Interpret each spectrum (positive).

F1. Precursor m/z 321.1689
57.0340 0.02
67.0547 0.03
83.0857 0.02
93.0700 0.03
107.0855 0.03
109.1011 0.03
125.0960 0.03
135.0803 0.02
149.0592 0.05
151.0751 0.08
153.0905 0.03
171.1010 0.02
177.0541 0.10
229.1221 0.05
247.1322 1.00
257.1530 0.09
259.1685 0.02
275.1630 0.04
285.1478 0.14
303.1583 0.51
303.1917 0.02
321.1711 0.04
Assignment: Main product ions: 303.1583 C18H23O4+, 247.1322 C15H19O3+. Composition C18H25O5+; not identified further. RT 12.0 min.

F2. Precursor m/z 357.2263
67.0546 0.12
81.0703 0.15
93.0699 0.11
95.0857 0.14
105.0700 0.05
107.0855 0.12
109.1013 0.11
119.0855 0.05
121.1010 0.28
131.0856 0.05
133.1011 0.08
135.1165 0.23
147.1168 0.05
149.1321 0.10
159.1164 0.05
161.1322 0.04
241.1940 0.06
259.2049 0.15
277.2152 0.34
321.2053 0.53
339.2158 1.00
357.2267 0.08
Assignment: Assigned ions: 339.2158 C19H31O5+, 321.2053 C19H29O4+, 277.2152 C18H29O2+. C19H33O6+; most likely C19H32O6 as [M+H]+. No structure assigned. RT 11.7 min.

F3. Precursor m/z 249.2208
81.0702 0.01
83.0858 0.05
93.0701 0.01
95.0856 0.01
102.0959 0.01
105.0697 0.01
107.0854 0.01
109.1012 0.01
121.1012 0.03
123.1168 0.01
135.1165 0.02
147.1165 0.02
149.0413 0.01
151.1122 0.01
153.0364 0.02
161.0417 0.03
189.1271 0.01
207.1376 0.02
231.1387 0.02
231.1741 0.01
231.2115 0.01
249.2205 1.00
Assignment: Main product ions: 147.1165 C11H15+, 135.1165 C10H15+, 121.1012 C9H13+, 83.0858 C6H11+. Composition C17H29O+; not identified further. RT 12.1 min.
Chance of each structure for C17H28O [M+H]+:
CC1(C)CCCC2(C)C(C=CCO)C3CCC2C31: 0.14
CC1(C)CCCC2(C)C1CCC1(O)C=CCCC12: 0.08
CC1(C)CCCC2(C)C3CC=CC(O)C3CCC12: 0.07
other: 0.71

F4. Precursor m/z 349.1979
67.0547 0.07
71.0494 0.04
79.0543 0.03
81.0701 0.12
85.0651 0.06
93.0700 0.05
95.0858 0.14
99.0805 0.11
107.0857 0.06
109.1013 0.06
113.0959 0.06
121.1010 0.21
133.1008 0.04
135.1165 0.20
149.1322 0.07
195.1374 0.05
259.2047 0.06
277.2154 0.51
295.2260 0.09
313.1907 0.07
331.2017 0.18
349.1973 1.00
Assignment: Peaks explained: 135.1165 C10H15+, 121.1010 C9H13+, 95.0858 C7H11+, 81.0701 C6H9+. C18H30NaO5+; most likely C18H30O5 as [M+Na]+. No structure assigned. RT 12.1 min.

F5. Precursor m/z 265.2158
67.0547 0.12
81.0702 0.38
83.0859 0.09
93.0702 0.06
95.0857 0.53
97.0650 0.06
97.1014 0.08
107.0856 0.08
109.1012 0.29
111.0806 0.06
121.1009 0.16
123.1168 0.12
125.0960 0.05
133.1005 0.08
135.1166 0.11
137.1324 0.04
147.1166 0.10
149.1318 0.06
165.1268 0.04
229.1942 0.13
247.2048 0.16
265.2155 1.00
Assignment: Fragment formulas: 109.1012 C8H13+, 95.0857 C7H11+, 81.0702 C6H9+. Composition C17H29O2+; not identified further. RT 11.7 min.

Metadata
Source: Solanum
Acquired on: Q Exactive Plus
Study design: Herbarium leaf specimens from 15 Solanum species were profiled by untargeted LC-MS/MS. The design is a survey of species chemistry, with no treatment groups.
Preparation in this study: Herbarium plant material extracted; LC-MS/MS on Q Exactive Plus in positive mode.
Method: positive mode, Q Exactive Plus
Material: herbarium plant specimen
Title: RFA Herbarium Solanum samples 2018
Keywords: Solanum, Herbarium
MassIVE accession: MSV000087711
